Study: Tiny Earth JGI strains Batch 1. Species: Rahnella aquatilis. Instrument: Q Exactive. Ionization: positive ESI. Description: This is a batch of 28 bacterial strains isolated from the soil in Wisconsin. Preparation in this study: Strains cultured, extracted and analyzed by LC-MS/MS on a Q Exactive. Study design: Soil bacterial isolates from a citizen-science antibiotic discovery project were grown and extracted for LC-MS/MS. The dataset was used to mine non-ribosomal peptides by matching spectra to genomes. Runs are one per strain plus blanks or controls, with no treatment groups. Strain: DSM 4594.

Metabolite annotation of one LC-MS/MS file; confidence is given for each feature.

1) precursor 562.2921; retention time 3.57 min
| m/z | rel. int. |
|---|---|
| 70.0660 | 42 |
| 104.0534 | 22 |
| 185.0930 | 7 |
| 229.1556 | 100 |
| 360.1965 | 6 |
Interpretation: Ion C24H44N5O8S+, likely [M+H]+ of C24H43N5O8S; structure open. Estimated probability 0.93.
Ranked candidates for C24H43N5O8S [M+H]+: CSCCC(NC(=O)C(NC(=O)C(N)C(C)O)C(C)O)C(=O)N1CCCC1C(=O)NC(CC(C)C)C(=O)O (in silico) 0.07; CCC(C)C(NC(=O)C1CCCN1C(=O)C(CCSC)NC(=O)C(NC(=O)C(N)C(C)O)C(C)O)C(=O)O (in silico) 0.05; not listed 0.88
Peak assignments: 360.1965 C16H30N3O4S+; 229.1556 C11H21N2O3+; 185.0930 C8H13N2O3+; 104.0534 C4H10NS+; 70.0660 C4H8N+

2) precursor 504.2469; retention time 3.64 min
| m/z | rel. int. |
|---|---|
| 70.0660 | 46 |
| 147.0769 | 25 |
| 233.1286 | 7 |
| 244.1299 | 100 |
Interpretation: Ion C24H34N5O7+, likely [M+H]+ of C24H33N5O7; structure open. Estimated probability 0.97.
Ranked candidates for C24H33N5O7 [M+H]+: NC(=O)CCC(NC(=O)C1CCCN1C(=O)C(Cc1ccc(O)cc1)NC(=O)C1CCCN1)C(=O)O (in silico) 0.23; not listed 0.77
Peak assignments: 244.1299 C10H18N3O4+; 233.1286 C13H17N2O2+; 147.0769 C5H11N2O3+; 70.0660 C4H8N+

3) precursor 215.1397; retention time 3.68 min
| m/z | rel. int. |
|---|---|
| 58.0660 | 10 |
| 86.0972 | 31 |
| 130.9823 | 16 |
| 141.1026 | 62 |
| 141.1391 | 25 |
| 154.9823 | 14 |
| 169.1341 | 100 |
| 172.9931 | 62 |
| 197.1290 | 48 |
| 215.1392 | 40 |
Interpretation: Ion C10H19N2O3+, likely [M+H]+ of C10H18N2O3; structure open. Estimated probability 0.99.
Ranked candidates for C10H18N2O3 [M+H]+: CC(C)CC1NC(=O)C(C(C)O)NC1=O 0.13; 3-butan-2-yl-6-(1-hydroxyethyl)piperazine-2,5-dione, CCC(C)C1NC(=O)C(C(C)O)NC1=O (in silico) 0.07; CC(C)CC1NC(C(C)C(=O)O)NC1=O 0.03; not listed 0.77
Peak assignments: 215.1392 precursor; 197.1290 C10H17N2O2+; 169.1341 C9H17N2O+; 141.1391 C8H17N2+; 141.1026 C7H13N2O+; 86.0972 C5H12N+; 58.0660 C3H8N+

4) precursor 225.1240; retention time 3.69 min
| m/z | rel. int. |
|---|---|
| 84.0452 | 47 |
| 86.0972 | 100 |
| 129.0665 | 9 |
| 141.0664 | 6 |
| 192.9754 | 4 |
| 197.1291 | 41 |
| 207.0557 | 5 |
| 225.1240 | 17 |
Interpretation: The ion is C11H17N2O3+. Estimated probability 1.00.
Peak assignments: 225.1240 precursor; 197.1291 C10H17N2O2+; 141.0664 C6H9N2O2+; 129.0665 C5H9N2O2+; 86.0972 C5H12N+; 84.0452 C4H6NO+

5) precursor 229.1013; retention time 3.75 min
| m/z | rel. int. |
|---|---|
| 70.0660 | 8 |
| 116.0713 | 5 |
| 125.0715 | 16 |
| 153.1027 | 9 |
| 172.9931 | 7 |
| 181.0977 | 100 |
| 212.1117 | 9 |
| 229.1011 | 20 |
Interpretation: Ion C10H17N2O2S+, likely [M+H]+ of C10H16N2O2S; structure open. Likely class: Carboxylic acids and derivatives. Estimated probability 0.99.
Ranked candidates for C10H16N2O2S [M+H]+: cyclo(methionylpropyl), CSCCC1NC(=O)C2CCCN2C1=O 0.30; not listed 0.70
Peak assignments: 229.1011 precursor; 181.0977 C9H13N2O2+; 153.1027 C8H13N2O+; 125.0715 C6H9N2O+; 116.0713 C5H10NO2+; 70.0660 C4H8N+

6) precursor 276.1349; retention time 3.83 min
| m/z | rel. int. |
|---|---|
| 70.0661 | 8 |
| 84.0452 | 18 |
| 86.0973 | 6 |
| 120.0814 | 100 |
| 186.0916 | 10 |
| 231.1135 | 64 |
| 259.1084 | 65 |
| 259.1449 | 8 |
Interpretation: The ion is C14H18N3O3+. Likely class: Carboxylic acids and derivatives. Estimated probability 1.00.
Ranked candidates for C14H17N3O3 [M+H]+: Cyclo(S-Phe-S-Gln), NC(=O)CCC1NC(=O)C(Cc2ccccc2)NC1=O 0.30; not listed 0.70
Peak assignments: 259.1084 C14H15N2O3+; 231.1135 C13H15N2O2+; 186.0916 C12H12NO+; 120.0814 C8H10N+; 86.0973 C5H12N+; 84.0452 C4H6NO+; 70.0661 C4H8N+

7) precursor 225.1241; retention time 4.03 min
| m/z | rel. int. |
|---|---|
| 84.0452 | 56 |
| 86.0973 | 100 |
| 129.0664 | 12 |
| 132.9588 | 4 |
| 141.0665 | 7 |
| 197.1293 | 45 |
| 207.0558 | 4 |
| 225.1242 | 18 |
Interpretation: The ion is C11H17N2O3+. Estimated probability 1.00.
Ranked candidates: Pyroglutamylleucine, CC(C)CC(NC(=O)C1CCC(=O)N1)C(=O)O as [M+H-H2O]+ 0.14; CC(C)CC1NC(=O)C(CCC(=O)O)NC1=O as [M+H-H2O]+ 0.13; CC(C)CC1NC(=O)C2CC(=O)CN2C1=O as [M+H]+ (in silico) 0.03; not listed 0.70
Peak assignments: 225.1242 precursor; 197.1293 C10H17N2O2+; 141.0665 C6H9N2O2+; 129.0664 C5H9N2O2+; 86.0973 C5H12N+; 84.0452 C4H6NO+

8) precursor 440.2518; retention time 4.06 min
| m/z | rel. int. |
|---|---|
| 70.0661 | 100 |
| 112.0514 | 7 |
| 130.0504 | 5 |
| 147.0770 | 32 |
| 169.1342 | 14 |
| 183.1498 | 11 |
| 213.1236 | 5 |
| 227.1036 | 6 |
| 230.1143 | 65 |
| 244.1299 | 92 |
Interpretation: Ion C20H34N5O6+, likely [M+H]+ of C20H33N5O6; structure open. Estimated probability 0.95.
Ranked candidates for C20H33N5O6 [M+H]+: CC(C)C(NC(=O)C1CCCN1)C(=O)N1CCCC1C(=O)NC(CCC(N)=O)C(=O)O (in silico) 0.22; not listed 0.78
Peak assignments: 244.1299 C10H18N3O4+; 230.1143 C9H16N3O4+; 227.1036 C10H15N2O4+; 213.1236 C10H17N2O3+; 183.1498 C10H19N2O+; 169.1342 C9H17N2O+; 147.0770 C5H11N2O3+; 130.0504 C5H8NO3+; 112.0514 C4H6N3O+; 70.0661 C4H8N+

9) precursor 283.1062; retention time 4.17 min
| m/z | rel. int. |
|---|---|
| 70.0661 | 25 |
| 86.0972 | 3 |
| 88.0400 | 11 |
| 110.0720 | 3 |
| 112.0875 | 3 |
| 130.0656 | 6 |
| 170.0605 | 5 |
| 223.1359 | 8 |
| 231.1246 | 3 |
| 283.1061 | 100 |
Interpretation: [M+Na]+ of C14H16N2O3: cyclo(tyrosyl-prolyl), O=C1NC(Cc2ccc(O)cc2)C(=O)N2CCCC12, or an isomer much like it. Likely class: Carboxylic acids and derivatives. This ion alone may not settle the call. Estimated probability 0.93.
Peak assignments: 283.1061 precursor; 170.0605 C11H8NO+; 130.0656 C9H8N+; 88.0400 C3H6NO2+; 86.0972 C5H12N+; 70.0661 C4H8N+

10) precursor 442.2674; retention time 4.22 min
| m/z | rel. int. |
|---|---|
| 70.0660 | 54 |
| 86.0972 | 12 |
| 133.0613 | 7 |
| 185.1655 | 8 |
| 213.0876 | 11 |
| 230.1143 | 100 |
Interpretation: Ion C20H36N5O6+, likely [M+H]+ of C20H35N5O6; structure open. Estimated probability 1.00.
Ranked candidates for C20H35N5O6 [M+H]+: CC(C)CC(N)C(=O)NC(C(=O)N1CCCC1C(=O)NC(CC(N)=O)C(=O)O)C(C)C (in silico) 0.07; CCC(C)C(N)C(=O)NC(C(=O)N1CCCC1C(=O)NC(CC(N)=O)C(=O)O)C(C)C (in silico) 0.04; not listed 0.89
Peak assignments: 230.1143 C9H16N3O4+; 213.0876 C9H13N2O4+; 185.1655 C10H21N2O+; 133.0613 C4H9N2O3+; 86.0972 C5H12N+; 70.0660 C4H8N+

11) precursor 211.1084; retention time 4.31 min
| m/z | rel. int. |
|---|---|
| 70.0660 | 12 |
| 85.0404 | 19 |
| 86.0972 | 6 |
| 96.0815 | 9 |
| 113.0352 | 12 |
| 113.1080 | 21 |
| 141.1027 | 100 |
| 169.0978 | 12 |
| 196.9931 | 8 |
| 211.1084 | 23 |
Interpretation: The ion is C10H15N2O3+. Likely class: Carboxylic acids and derivatives. Estimated probability 0.99.
Peak assignments: 211.1084 precursor; 169.0978 C8H13N2O2+; 141.1027 C7H13N2O+; 113.1080 C6H13N2+; 113.0352 C4H5N2O2+; 96.0815 C6H10N+; 86.0972 C5H12N+; 85.0404 C3H5N2O+; 70.0660 C4H8N+

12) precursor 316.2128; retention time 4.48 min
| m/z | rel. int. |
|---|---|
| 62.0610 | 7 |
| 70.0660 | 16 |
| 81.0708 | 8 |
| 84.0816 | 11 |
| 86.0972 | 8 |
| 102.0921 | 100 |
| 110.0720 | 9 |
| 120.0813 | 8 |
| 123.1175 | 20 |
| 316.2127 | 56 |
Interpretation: Ion C16H30NO5+, likely [M+H]+ of C16H29NO5; structure open. Likely class: Fatty Acyls. Estimated probability 0.95.
Ranked candidates for C16H29NO5 [M+H]+: COC(=O)CCC(=O)OCCN1C(C)(C)CC(O)CC1(C)C 0.08; CC1(C)CC(OC(=O)CCCC(=O)O)CC(C)(C)N1CCO (in silico) 0.04; COC(=O)CCC(=O)OC1CC(C)(C)N(CCO)C(C)(C)C1 (in silico) 0.04; not listed 0.84
Peak assignments: 316.2127 precursor; 123.1175 C9H15+; 120.0813 C8H10N+; 102.0921 C5H12NO+; 86.0972 C5H12N+; 84.0816 C5H10N+; 81.0708 C6H9+; 70.0660 C4H8N+; 62.0610 C2H8NO+

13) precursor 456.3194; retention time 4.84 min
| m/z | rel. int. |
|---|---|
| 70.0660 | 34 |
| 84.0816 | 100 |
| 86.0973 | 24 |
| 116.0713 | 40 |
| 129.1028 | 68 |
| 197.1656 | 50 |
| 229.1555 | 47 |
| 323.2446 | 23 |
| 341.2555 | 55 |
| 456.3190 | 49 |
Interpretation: Ion C22H42N5O5+, likely [M+H]+ of C22H41N5O5; structure open. Estimated probability 0.98.
Ranked candidates for C22H41N5O5 [M+H]+: CC(C)CC(NC(=O)C(NC(=O)C(N)CCCCN)C(C)C)C(=O)N1CCCC1C(=O)O (in silico) 0.07; CCC(C)C(NC(=O)C(NC(=O)C(N)CCCCN)C(C)C)C(=O)N1CCCC1C(=O)O (in silico) 0.06; not listed 0.87
Peak assignments: 456.3190 precursor; 341.2555 C17H33N4O3+; 323.2446 C17H31N4O2+; 229.1555 C11H21N2O3+; 197.1656 C11H21N2O+; 129.1028 C6H13N2O+; 116.0713 C5H10NO2+; 86.0973 C5H12N+; 84.0816 C5H10N+; 70.0660 C4H8N+

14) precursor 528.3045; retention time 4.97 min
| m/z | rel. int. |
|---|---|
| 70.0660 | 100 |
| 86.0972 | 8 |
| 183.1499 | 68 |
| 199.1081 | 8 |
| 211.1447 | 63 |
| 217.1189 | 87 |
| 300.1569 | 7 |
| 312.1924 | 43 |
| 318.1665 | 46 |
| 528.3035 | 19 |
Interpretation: Ion C24H42N5O8+, likely [M+H]+ of C24H41N5O8; structure open. Estimated probability 0.96.
Peak assignments: 528.3035 precursor; 318.1665 C13H24N3O6+; 312.1924 C15H26N3O4+; 300.1569 C13H22N3O5+; 217.1189 C9H17N2O4+; 211.1447 C11H19N2O2+; 199.1081 C9H15N2O3+; 183.1499 C10H19N2O+; 86.0972 C5H12N+; 70.0660 C4H8N+

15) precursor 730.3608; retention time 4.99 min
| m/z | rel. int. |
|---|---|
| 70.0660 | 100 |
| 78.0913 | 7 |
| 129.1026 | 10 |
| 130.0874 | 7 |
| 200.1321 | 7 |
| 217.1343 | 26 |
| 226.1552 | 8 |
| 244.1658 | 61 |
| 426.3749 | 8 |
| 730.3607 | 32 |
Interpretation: Ion C35H52N7O8S+, likely [M+H]+ of C35H51N7O8S; structure open. Estimated probability 0.92.
Peak assignments: 730.3607 precursor; 426.3749 C29H48NO+; 244.1658 C11H22N3O3+; 226.1552 C11H20N3O2+; 217.1343 C13H17N2O+; 130.0874 C6H12NO2+; 129.1026 C6H13N2O+; 70.0660 C4H8N+

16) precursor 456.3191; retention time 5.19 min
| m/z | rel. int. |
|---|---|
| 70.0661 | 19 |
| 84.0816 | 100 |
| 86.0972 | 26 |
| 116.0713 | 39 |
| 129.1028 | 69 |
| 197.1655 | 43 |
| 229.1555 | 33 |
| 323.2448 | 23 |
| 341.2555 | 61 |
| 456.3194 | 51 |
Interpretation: Ion C22H42N5O5+, likely [M+H]+ of C22H41N5O5; structure open. Estimated probability 0.98.
Ranked candidates for C22H41N5O5 [M+H]+: CC(C)CC(NC(=O)C(NC(=O)C(N)CCCCN)C(C)C)C(=O)N1CCCC1C(=O)O (in silico) 0.07; CCC(C)C(NC(=O)C(NC(=O)C(N)CCCCN)C(C)C)C(=O)N1CCCC1C(=O)O (in silico) 0.06; not listed 0.87
Peak assignments: 456.3194 precursor; 341.2555 C17H33N4O3+; 323.2448 C17H31N4O2+; 229.1555 C11H21N2O3+; 197.1655 C11H21N2O+; 129.1028 C6H13N2O+; 116.0713 C5H10NO2+; 86.0972 C5H12N+; 84.0816 C5H10N+; 70.0661 C4H8N+

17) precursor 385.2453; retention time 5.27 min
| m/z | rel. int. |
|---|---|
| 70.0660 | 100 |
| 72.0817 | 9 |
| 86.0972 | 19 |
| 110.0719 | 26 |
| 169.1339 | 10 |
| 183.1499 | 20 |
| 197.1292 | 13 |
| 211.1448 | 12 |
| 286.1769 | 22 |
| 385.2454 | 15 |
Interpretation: Ion C18H33N4O5+, likely [M+H]+ of C18H32N4O5; structure open. Estimated probability 0.99.
Peak assignments: 385.2454 precursor; 286.1769 C13H24N3O4+; 211.1448 C11H19N2O2+; 197.1292 C10H17N2O2+; 183.1499 C10H19N2O+; 169.1339 C9H17N2O+; 110.0719 C5H8N3+; 86.0972 C5H12N+; 72.0817 C4H10N+; 70.0660 C4H8N+

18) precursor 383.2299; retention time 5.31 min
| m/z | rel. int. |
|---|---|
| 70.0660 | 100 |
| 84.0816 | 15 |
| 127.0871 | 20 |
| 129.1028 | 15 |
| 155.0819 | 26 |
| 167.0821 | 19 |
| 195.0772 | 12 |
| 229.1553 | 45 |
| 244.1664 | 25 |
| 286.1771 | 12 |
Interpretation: Ion C18H31N4O5+, likely [M+H]+ of C18H30N4O5; structure open. Estimated probability 1.00.
Peak assignments: 286.1771 C13H24N3O4+; 244.1664 C11H22N3O3+; 229.1553 C11H21N2O3+; 195.0772 C9H11N2O3+; 167.0821 C8H11N2O2+; 155.0819 C7H11N2O2+; 129.1028 C6H13N2O+; 127.0871 C6H11N2O+; 84.0816 C5H10N+; 70.0660 C4H8N+

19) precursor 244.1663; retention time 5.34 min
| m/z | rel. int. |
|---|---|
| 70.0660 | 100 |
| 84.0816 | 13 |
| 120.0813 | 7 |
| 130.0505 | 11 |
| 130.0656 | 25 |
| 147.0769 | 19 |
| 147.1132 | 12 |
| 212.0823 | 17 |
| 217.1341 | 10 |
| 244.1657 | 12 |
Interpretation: Ion C11H22N3O3+, likely [M+H]+ of C11H21N3O3; structure open. Estimated probability 0.91.
Ranked candidates for C11H21N3O3 [M+H]+: Lysylproline, NCCCCC(N)C(=O)N1CCCC1C(=O)O 0.08; prolyllysine, NCCCCC(NC(=O)C1CCCN1)C(=O)O 0.08; not listed 0.84
Peak assignments: 244.1657 precursor; 147.1132 C6H15N2O2+; 147.0769 C5H11N2O3+; 130.0656 C9H8N+; 130.0505 C5H8NO3+; 120.0813 C8H10N+; 84.0816 C5H10N+; 70.0660 C4H8N+

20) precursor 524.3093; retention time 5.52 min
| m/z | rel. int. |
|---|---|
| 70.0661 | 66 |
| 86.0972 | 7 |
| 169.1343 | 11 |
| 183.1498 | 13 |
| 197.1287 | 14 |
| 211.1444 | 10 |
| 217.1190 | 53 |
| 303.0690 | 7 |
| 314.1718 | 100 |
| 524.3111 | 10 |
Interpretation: Ion C25H42N5O7+, likely [M+H]+ of C25H41N5O7; structure open. Estimated probability 0.95.
Ranked candidates for C25H41N5O7 [M+H]+: CCC(C)C(NC(=O)C1CCCN1)C(=O)N1CCCC1C(=O)N1CCCC1C(=O)NC(C(=O)O)C(C)O (in silico) 0.13; not listed 0.87
Peak assignments: 524.3111 precursor; 314.1718 C14H24N3O5+; 217.1190 C9H17N2O4+; 211.1444 C11H19N2O2+; 197.1287 C10H17N2O2+; 183.1498 C10H19N2O+; 169.1343 C9H17N2O+; 86.0972 C5H12N+; 70.0661 C4H8N+

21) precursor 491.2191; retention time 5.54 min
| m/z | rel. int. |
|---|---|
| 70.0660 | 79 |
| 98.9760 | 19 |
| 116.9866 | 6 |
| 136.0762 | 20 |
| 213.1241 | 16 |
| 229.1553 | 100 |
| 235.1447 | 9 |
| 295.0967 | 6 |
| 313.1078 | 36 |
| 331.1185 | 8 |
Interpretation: Unassigned.

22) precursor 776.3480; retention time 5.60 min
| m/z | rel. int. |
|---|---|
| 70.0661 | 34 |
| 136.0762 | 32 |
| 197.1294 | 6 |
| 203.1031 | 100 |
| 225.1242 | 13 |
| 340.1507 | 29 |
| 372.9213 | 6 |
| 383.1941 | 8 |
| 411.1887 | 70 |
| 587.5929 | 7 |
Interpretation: Ion C35H50N7O13+, likely [M+H]+ of C35H49N7O13; structure open. Estimated probability 0.90.
Ranked candidates for C35H49N7O13 [M+H]+: CC(C)CC(NC(=O)C1CCC(=O)N1)C(=O)NC(CC(=O)O)C(=O)NC(C)C(=O)NC(Cc1ccc(O)cc1)C(=O)N1CCCC1C(=O)NC(CO)C(=O)O (in silico) 0.13; CCC(C)C(NC(=O)C1CCC(=O)N1)C(=O)NC(CC(=O)O)C(=O)NC(C)C(=O)NC(Cc1ccc(O)cc1)C(=O)N1CCCC1C(=O)NC(CO)C(=O)O (in silico) 0.05; not listed 0.82
Peak assignments: 383.1941 C17H27N4O6+; 340.1507 C15H22N3O6+; 225.1242 C11H17N2O3+; 203.1031 C8H15N2O4+; 197.1294 C10H17N2O2+; 136.0762 C8H10NO+; 70.0661 C4H8N+

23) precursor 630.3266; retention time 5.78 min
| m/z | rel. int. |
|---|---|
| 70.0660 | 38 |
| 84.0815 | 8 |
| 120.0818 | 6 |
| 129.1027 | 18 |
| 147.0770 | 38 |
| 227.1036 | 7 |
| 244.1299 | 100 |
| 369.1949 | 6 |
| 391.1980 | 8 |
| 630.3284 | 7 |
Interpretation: Ion C30H44N7O8+, likely [M+H]+ of C30H43N7O8; structure open. Estimated probability 0.97.
Ranked candidates for C30H43N7O8 [M+H]+: NCCCCC(NC(=O)C1CCC(=O)N1)C(=O)NC(Cc1ccccc1)C(=O)N1CCCC1C(=O)NC(CCC(N)=O)C(=O)O (in silico) 0.23; not listed 0.77
Peak assignments: 630.3284 precursor; 244.1299 C10H18N3O4+; 227.1036 C10H15N2O4+; 147.0770 C5H11N2O3+; 129.1027 C6H13N2O+; 120.0818 C8H10N+; 84.0815 C5H10N+; 70.0660 C4H8N+

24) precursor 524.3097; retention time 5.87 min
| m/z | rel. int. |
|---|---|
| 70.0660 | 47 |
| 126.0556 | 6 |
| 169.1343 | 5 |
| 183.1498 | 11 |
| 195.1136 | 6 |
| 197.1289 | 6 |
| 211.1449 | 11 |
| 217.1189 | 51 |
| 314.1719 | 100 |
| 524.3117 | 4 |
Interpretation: Ion C25H42N5O7+, likely [M+H]+ of C25H41N5O7; structure open. Estimated probability 0.98.
Ranked candidates for C25H41N5O7 [M+H]+: CCC(C)C(NC(=O)C1CCCN1)C(=O)N1CCCC1C(=O)N1CCCC1C(=O)NC(C(=O)O)C(C)O (in silico) 0.13; not listed 0.87
Peak assignments: 524.3117 precursor; 314.1719 C14H24N3O5+; 217.1189 C9H17N2O4+; 211.1449 C11H19N2O2+; 197.1289 C10H17N2O2+; 195.1136 C10H15N2O2+; 183.1498 C10H19N2O+; 169.1343 C9H17N2O+; 126.0556 C6H8NO2+; 70.0660 C4H8N+

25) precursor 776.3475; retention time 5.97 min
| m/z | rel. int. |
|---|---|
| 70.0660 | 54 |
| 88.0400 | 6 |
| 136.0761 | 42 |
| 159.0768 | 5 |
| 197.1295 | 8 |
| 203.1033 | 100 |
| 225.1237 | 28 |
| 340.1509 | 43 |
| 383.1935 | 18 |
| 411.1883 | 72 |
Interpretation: Ion C35H50N7O13+, likely [M+H]+ of C35H49N7O13; structure open. Likely class: Polypeptides. Estimated probability 0.91.
Ranked candidates for C35H49N7O13 [M+H]+: CC(C)CC(NC(=O)C1CCC(=O)N1)C(=O)NC(CC(=O)O)C(=O)NC(C)C(=O)NC(Cc1ccc(O)cc1)C(=O)N1CCCC1C(=O)NC(CO)C(=O)O (in silico) 0.10; not listed 0.90
Peak assignments: 340.1509 C15H22N3O6+; 225.1237 C11H17N2O3+; 203.1033 C8H15N2O4+; 197.1295 C10H17N2O2+; 159.0768 C6H11N2O3+; 136.0761 C8H10NO+; 88.0400 C3H6NO2+; 70.0660 C4H8N+

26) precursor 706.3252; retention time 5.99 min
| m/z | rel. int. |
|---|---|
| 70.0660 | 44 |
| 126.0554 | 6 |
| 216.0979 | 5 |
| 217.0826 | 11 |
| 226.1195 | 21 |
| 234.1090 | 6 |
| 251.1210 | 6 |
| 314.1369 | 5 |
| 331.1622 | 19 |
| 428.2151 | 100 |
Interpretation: Ion C32H48N7O9S+, likely [M+H]+ of C32H47N7O9S; structure open. Estimated probability 0.95.
Ranked candidates for C32H47N7O9S [M+H]+: CSCCC(NC(=O)C(N)Cc1ccccc1)C(=O)N1CCCC1C(=O)N1CCCC1C(=O)NC(CCC(N)=O)C(=O)NC(CO)C(=O)O (in silico) 0.08; CSCCC(N)C(=O)NC(Cc1ccccc1)C(=O)N1CCCC1C(=O)N1CCCC1C(=O)NC(CCC(N)=O)C(=O)NC(CO)C(=O)O (in silico) 0.04; not listed 0.88
Peak assignments: 428.2151 C18H30N5O7+; 331.1622 C13H23N4O6+; 314.1369 C14H16N7O2+; 234.1090 C8H16N3O5+; 226.1195 C10H16N3O3+; 217.0826 C8H13N2O5+; 126.0554 C6H8NO2+; 70.0660 C4H8N+

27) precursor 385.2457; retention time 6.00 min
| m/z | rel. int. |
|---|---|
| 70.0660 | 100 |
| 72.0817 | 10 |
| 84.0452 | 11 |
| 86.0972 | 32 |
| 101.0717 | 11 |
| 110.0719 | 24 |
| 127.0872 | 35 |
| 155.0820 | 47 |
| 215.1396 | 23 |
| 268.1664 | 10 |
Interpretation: Ion C18H33N4O5+, likely [M+H]+ of C18H32N4O5; structure open. Likely class: Polypeptides. Estimated probability 0.96.
Peak assignments: 268.1664 C13H22N3O3+; 215.1396 C10H19N2O3+; 155.0820 C7H11N2O2+; 127.0872 C6H11N2O+; 110.0719 C5H8N3+; 101.0717 C4H9N2O+; 86.0972 C5H12N+; 84.0452 C4H6NO+; 72.0817 C4H10N+; 70.0660 C4H8N+

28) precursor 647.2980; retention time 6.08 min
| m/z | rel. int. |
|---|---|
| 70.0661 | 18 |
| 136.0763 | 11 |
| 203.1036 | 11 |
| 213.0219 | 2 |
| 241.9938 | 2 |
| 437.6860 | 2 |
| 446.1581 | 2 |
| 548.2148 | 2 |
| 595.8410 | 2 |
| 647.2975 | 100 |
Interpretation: Unknown.

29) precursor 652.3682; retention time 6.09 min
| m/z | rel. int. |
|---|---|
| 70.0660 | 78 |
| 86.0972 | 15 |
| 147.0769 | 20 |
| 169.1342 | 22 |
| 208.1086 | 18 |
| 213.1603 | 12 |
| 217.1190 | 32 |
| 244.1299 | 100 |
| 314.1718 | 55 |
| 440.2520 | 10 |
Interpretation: Ion C30H50N7O9+, likely [M+H]+ of C30H49N7O9; structure open. Likely class: Polypeptides. Estimated probability 0.99.
Peak assignments: 440.2520 C20H34N5O6+; 314.1718 C14H24N3O5+; 244.1299 C10H18N3O4+; 217.1190 C9H17N2O4+; 213.1603 C11H21N2O2+; 208.1086 C10H14N3O2+; 169.1342 C9H17N2O+; 147.0769 C5H11N2O3+; 86.0972 C5H12N+; 70.0660 C4H8N+

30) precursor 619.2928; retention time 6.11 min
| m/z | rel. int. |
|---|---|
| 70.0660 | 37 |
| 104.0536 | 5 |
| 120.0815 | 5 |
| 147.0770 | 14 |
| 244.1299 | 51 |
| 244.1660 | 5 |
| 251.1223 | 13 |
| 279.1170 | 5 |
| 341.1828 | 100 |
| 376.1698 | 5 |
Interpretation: Ion C29H43N6O7S+, likely [M+H]+ of C29H42N6O7S; structure open. Estimated probability 0.98.
Ranked candidates for C29H42N6O7S [M+H]+: CSCCC(N)C(=O)NC(Cc1ccccc1)C(=O)N1CCCC1C(=O)N1CCCC1C(=O)NC(CCC(N)=O)C(=O)O (in silico) 0.23; not listed 0.77
Peak assignments: 376.1698 C19H26N3O3S+; 341.1828 C15H25N4O5+; 251.1223 C13H19N2OS+; 244.1660 C11H22N3O3+; 244.1299 C10H18N3O4+; 147.0770 C5H11N2O3+; 120.0815 C8H10N+; 104.0536 C4H10NS+; 70.0660 C4H8N+

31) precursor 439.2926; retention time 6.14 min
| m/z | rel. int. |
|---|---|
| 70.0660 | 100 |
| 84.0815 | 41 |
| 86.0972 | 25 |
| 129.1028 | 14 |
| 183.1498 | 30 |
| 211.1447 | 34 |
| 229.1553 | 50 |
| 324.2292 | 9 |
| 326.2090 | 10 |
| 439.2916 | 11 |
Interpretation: Ion C22H39N4O5+, likely [M+H]+ of C22H38N4O5; structure open. Likely class: Polypeptides. Estimated probability 0.99.
Peak assignments: 439.2916 precursor; 326.2090 C16H28N3O4+; 324.2292 C17H30N3O3+; 229.1553 C11H21N2O3+; 211.1447 C11H19N2O2+; 183.1498 C10H19N2O+; 129.1028 C6H13N2O+; 86.0972 C5H12N+; 84.0815 C5H10N+; 70.0660 C4H8N+

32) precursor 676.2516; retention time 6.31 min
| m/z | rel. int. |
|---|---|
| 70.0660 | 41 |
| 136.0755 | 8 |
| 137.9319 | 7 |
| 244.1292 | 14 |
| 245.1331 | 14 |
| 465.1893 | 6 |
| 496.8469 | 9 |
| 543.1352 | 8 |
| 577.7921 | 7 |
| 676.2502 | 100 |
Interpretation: No confident match or formula.

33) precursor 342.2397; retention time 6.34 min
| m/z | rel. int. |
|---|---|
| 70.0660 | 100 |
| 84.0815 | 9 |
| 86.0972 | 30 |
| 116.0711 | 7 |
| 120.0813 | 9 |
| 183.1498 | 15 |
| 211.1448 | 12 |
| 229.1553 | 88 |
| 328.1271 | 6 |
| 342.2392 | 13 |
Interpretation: [M+H]+ of diprotin A (C17H31N3O4); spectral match. CCC(C)C(N)C(=O)N1CCCC1C(=O)NC(C(=O)O)C(C)CC Stereochemistry is not determined.
Peak assignments: 342.2392 precursor; 229.1553 C11H21N2O3+; 211.1448 C11H19N2O2+; 183.1498 C10H19N2O+; 116.0711 C5H10NO2+; 86.0972 C5H12N+; 84.0815 C5H10N+; 70.0660 C4H8N+

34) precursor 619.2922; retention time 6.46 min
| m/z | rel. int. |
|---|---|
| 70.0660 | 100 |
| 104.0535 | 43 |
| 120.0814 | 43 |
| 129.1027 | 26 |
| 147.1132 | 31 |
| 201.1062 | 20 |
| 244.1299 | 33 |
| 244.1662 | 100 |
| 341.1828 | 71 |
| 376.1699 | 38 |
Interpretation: Ion C29H43N6O7S+, likely [M+H]+ of C29H42N6O7S; structure open. Estimated probability 0.98.
Ranked candidates for C29H42N6O7S [M+H]+: CSCCC(N)C(=O)NC(Cc1ccccc1)C(=O)N1CCCC1C(=O)N1CCCC1C(=O)NC(CCC(N)=O)C(=O)O (in silico) 0.21; not listed 0.79
Peak assignments: 376.1699 C19H26N3O3S+; 341.1828 C15H25N4O5+; 244.1662 C11H22N3O3+; 244.1299 C10H18N3O4+; 201.1062 C9H17N2OS+; 147.1132 C6H15N2O2+; 129.1027 C6H13N2O+; 120.0814 C8H10N+; 104.0535 C4H10NS+; 70.0660 C4H8N+

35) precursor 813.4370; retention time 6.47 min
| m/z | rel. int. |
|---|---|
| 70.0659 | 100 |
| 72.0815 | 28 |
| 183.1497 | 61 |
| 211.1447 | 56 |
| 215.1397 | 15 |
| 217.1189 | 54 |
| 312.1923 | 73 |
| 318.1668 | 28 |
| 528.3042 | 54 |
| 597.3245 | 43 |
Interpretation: Ion C36H61N8O13+, likely [M+H]+ of C36H60N8O13; structure open. Likely class: Polypeptides. Estimated probability 0.95.
Peak assignments: 597.3245 C26H49N2O13+; 318.1668 C13H24N3O6+; 312.1923 C15H26N3O4+; 217.1189 C9H17N2O4+; 215.1397 C10H19N2O3+; 211.1447 C11H19N2O2+; 183.1497 C10H19N2O+; 72.0815 C4H10N+; 70.0659 C4H8N+

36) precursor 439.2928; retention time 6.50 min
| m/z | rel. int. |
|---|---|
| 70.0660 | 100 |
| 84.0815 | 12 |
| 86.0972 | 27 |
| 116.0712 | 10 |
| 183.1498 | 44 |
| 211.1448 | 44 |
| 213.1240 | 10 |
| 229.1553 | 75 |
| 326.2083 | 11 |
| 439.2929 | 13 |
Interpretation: Ion C22H39N4O5+, likely [M+H]+ of C22H38N4O5; structure open. Likely class: Polypeptides. Estimated probability 0.98.
Ranked candidates for C22H38N4O5 [M+H]+: CC(C)CC(N)C(=O)N1CCCC1C(=O)N1CCCC1C(=O)NC(CC(C)C)C(=O)O 0.04; CCC(C)C(NC(=O)C1CCCN1C(=O)C1CCCN1C(=O)C(N)CC(C)C)C(=O)O (in silico) 0.04; CCC(C)C(N)C(=O)N1CCCC1C(=O)N1CCCC1C(=O)NC(C(=O)O)C(C)CC (in silico) 0.03; CCC(C)C(N)C(=O)N1CCCC1C(=O)N1CCCC1C(=O)NC(CC(C)C)C(=O)O (in silico) 0.03; not listed 0.86
Peak assignments: 439.2929 precursor; 326.2083 C16H28N3O4+; 229.1553 C11H21N2O3+; 213.1240 C10H17N2O3+; 211.1448 C11H19N2O2+; 183.1498 C10H19N2O+; 116.0712 C5H10NO2+; 86.0972 C5H12N+; 84.0815 C5H10N+; 70.0660 C4H8N+

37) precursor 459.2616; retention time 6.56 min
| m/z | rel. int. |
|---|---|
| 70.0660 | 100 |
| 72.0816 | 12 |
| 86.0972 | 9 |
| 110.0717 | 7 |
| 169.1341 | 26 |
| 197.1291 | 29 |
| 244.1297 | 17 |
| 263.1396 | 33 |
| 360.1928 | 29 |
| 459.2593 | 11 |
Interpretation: Ion C24H35N4O5+, likely [M+H]+ of C24H34N4O5; structure open. Likely class: Polypeptides. Estimated probability 0.96.
Ranked candidates for C24H34N4O5 [M+H]+: CC(C)C(N)C(=O)N1CCCC1C(=O)N1CCCC1C(=O)NC(Cc1ccccc1)C(=O)O (in silico) 0.22; not listed 0.78
Peak assignments: 459.2593 precursor; 360.1928 C19H26N3O4+; 263.1396 C14H19N2O3+; 244.1297 C10H18N3O4+; 197.1291 C10H17N2O2+; 169.1341 C9H17N2O+; 110.0717 C5H8N3+; 86.0972 C5H12N+; 72.0816 C4H10N+; 70.0660 C4H8N+

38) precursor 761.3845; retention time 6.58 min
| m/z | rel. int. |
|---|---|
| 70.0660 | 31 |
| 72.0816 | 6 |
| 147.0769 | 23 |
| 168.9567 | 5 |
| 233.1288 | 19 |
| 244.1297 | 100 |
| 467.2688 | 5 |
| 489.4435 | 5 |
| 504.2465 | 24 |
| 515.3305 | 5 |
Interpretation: No annotation.
